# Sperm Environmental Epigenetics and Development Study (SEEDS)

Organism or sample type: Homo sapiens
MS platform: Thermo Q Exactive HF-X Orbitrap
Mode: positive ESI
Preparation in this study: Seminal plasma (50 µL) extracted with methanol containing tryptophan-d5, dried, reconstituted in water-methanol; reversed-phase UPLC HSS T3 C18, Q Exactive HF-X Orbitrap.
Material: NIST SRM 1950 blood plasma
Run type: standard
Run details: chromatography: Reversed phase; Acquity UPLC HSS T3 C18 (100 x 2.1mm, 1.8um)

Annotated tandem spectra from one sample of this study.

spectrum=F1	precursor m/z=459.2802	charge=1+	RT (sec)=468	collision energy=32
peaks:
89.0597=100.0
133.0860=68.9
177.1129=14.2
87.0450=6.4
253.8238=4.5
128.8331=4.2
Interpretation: C20H42O11, seen as [M+H]+; assigned to decaethylene glycol, OCCOCCOCCOCCOCCOCCOCCOCCOCCOCCO. Likely class: Organooxygen compounds. Confidence 0.91.
Structure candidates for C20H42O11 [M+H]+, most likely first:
decaethylene glycol, OCCOCCOCCOCCOCCOCCOCCOCCOCCOCCO: 0.91
not listed: 0.09

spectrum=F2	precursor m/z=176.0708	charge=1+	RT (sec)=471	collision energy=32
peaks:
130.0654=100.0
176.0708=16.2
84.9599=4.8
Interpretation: C10H10NO2+; most likely C10H9NO2 as [M+H]+. No structure assigned. Likely class: Indoles and derivatives. Confidence 1.00.
Structure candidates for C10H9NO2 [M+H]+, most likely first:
Indole-3-acetic acid, O=C(O)Cc1c[nH]c2ccccc12: 0.37
not listed: 0.63

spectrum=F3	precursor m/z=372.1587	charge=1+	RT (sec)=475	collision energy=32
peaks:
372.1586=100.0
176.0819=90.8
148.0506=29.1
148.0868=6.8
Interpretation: C19H22ClN5O, seen as [M+H]+; assigned to Trazodone, O=c1n(CCCN2CCN(c3cccc(Cl)c3)CC2)nc2ccccn12. Likely class: Diazinanes. Confidence 1.00.
Structure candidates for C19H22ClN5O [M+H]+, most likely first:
Trazodone, O=c1n(CCCN2CCN(c3cccc(Cl)c3)CC2)nc2ccccn12: 1.00
not listed: 0.00

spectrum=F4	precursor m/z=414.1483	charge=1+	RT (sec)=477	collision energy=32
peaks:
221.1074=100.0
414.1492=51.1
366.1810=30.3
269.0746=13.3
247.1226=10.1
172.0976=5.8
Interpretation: C21H24N3O4S+; most likely C21H23N3O4S as [M+H]+. No structure assigned. Likely class: Benzothiazepines. Confidence 0.98.
Structure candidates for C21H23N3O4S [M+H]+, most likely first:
O=C(O)COCCN1CCN(C2=Nc3ccccc3S(=O)c3ccccc32)CC1 (in silico): 0.20
not listed: 0.80

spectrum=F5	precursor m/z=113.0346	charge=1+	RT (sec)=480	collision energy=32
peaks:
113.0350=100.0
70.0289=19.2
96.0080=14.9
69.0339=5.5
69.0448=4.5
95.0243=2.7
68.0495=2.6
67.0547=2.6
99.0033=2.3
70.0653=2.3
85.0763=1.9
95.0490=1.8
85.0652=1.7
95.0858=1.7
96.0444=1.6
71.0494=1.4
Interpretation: C4H5N2O2+; most likely C4H4N2O2 as [M+H]+. No structure assigned. Likely class: Diazines. Confidence 0.98.
Structure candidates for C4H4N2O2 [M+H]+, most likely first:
Uracil, O=c1cc[nH]c(=O)[nH]1: 0.40
not listed: 0.60

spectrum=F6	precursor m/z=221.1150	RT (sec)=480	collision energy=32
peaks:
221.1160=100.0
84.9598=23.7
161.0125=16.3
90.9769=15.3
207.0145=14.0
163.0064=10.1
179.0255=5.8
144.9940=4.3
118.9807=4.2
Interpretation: Not annotated.

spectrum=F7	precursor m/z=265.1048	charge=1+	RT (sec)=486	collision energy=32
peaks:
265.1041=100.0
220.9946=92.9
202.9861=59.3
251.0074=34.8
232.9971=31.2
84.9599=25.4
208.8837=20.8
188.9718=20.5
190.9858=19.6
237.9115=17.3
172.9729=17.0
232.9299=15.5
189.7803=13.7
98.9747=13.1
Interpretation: No annotation.

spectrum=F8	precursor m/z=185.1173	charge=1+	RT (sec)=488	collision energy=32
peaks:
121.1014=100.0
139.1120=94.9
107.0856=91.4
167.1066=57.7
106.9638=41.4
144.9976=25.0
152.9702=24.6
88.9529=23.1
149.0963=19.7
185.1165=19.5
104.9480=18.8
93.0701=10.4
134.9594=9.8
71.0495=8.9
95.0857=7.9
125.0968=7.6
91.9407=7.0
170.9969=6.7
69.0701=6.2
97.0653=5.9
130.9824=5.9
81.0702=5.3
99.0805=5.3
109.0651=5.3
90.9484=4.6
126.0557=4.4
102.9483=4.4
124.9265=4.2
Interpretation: C10H17O3+; most likely C10H16O3 as [M+H]+. No structure assigned. Confidence 0.92.

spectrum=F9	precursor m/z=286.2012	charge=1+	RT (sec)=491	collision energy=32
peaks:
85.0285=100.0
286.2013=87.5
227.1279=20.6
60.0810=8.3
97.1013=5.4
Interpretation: The ion is C15H28NO4+. Likely class: Fatty Acyls. Confidence 1.00.

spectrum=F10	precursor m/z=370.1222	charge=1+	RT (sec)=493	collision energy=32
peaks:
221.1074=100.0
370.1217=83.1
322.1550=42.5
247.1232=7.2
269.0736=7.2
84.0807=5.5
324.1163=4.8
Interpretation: C19H20N3O3S+; most likely C19H19N3O3S as [M+H]+. No structure assigned. Likely class: Benzothiazepines. Confidence 0.97.
Structure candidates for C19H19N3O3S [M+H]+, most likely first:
O=C(O)CN1CCN(C2=Nc3ccccc3S(=O)c3ccccc32)CC1 (in silico): 0.22
not listed: 0.78

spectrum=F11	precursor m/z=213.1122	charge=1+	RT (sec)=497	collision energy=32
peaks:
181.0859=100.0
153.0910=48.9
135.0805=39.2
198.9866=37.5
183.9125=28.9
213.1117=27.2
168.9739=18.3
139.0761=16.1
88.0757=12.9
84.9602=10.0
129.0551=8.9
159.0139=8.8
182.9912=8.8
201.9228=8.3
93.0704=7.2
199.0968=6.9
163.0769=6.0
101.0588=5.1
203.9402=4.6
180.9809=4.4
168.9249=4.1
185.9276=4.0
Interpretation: The ion is C11H17O4+. Confidence 0.98.

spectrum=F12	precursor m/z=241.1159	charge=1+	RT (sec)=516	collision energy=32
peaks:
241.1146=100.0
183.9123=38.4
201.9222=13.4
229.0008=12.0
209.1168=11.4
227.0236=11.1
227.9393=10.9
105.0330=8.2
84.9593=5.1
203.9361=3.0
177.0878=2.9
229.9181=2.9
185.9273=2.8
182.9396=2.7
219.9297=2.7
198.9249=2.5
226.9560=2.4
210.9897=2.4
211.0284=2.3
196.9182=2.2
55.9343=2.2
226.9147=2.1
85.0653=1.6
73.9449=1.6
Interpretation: Unknown.

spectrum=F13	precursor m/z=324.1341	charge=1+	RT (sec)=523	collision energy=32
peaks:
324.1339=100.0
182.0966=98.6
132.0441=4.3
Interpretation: Best ion formula, uncertain: C18H18N3O3+. Confidence 0.63.

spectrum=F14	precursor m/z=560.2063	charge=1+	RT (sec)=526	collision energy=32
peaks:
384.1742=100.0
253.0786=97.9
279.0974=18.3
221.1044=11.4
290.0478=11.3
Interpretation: C27H34N3O8S+; most likely C27H33N3O8S as [M+H]+. No structure assigned. Likely class: Benzothiazepines. Confidence 0.98.
Structure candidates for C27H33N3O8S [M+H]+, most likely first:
O=C(O)C1OC(OCCOCCN2CCN(C3=Nc4ccccc4Sc4ccccc43)CC2)C(O)C(O)C1O (in silico): 0.22
O=COC1OC(OCCOCCN2CCN(C3=Nc4ccccc4Sc4ccccc43)CC2)C(O)C(O)C1O: 0.03
not listed: 0.75

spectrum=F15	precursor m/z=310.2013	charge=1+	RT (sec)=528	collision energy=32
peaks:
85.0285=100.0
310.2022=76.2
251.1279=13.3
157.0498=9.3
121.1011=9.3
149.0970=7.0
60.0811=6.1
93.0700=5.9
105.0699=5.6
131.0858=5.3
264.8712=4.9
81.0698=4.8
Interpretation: Level 3: CAR 10:3 | C17H27NO4 | [M+H]+. The chain is known only by its carbons and double bonds.

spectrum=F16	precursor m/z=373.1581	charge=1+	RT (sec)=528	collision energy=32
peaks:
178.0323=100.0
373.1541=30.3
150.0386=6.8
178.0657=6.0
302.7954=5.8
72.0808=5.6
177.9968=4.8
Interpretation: C20H24N2O3S, seen as [M+H]+; assigned to Desacetyldiltiazem, COc1ccc(C2Sc3ccccc3N(CCN(C)C)C(=O)C2O)cc1. Likely class: Benzothiazepines. Confidence 0.97.
Structure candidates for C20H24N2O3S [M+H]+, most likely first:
Desacetyldiltiazem, COc1ccc(C2Sc3ccccc3N(CCN(C)C)C(=O)C2O)cc1: 0.97
not listed: 0.03

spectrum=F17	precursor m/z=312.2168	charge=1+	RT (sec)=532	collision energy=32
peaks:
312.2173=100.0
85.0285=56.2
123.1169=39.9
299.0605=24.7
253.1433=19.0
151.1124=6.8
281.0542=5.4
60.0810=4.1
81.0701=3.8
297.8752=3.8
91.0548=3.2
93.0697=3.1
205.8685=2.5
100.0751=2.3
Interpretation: Lipid: CAR 10:2 (C17H29NO4, [M+H]+).

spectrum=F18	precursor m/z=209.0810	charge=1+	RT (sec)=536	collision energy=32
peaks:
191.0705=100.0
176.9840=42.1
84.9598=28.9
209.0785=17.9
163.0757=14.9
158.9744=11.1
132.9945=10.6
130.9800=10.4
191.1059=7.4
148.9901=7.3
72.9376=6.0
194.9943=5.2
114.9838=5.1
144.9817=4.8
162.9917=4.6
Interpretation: The ion is C11H13O4+. Confidence 0.99.

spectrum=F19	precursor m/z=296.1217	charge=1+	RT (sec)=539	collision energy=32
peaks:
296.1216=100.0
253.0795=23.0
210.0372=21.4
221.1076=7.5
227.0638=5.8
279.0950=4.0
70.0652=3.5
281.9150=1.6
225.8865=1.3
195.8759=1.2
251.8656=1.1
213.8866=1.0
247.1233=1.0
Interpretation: Level 2: C17H17N3S | [M+H]+ | c1ccc2c(c1)N=C(N1CCNCC1)c1ccccc1S2 A positional isomer or stereoisomer could give the same spectrum. Belongs to Benzothiazepines.

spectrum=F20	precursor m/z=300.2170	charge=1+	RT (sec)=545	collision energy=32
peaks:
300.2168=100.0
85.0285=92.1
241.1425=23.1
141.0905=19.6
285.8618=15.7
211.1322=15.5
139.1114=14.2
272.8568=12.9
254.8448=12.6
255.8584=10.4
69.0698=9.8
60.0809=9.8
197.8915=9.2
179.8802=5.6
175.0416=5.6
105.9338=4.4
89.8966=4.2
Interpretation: Level 3: CAR 9:1 | C16H29NO4 | [M+H]+. Double-bond position and branching are not determined.

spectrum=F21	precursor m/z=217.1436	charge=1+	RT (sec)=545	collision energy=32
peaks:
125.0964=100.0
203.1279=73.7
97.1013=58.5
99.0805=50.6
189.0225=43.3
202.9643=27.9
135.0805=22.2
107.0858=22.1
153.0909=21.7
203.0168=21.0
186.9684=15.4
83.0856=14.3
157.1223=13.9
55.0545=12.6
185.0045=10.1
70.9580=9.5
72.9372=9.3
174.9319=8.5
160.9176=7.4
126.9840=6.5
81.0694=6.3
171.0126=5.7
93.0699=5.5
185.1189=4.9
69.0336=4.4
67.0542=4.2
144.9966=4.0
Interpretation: C11H21O4+; most likely C11H20O4 as [M+H]+. No structure assigned. Confidence 0.92.
Structure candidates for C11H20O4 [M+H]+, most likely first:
Dimethyl azelate, COC(=O)CCCCCCCC(=O)OC: 0.17
10-Methoxy-10-oxodecanoic acid, COC(=O)CCCCCCCCC(=O)O: 0.08
Undecanedioic acid, O=C(O)CCCCCCCCCC(=O)O: 0.06
azelaic acid monoethyl ester, CCOC(=O)CCCCCCCC(=O)O: 0.04
not listed: 0.65

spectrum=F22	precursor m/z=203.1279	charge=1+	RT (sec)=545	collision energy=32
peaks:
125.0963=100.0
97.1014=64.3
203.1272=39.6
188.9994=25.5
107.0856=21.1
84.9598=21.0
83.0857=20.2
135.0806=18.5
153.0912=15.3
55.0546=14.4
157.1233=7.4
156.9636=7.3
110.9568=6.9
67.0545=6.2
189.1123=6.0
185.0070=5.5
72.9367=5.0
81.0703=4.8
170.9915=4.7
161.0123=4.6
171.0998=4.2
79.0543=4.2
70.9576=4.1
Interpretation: The ion is C10H19O4+. May be an in-source fragment. Confidence 1.00.
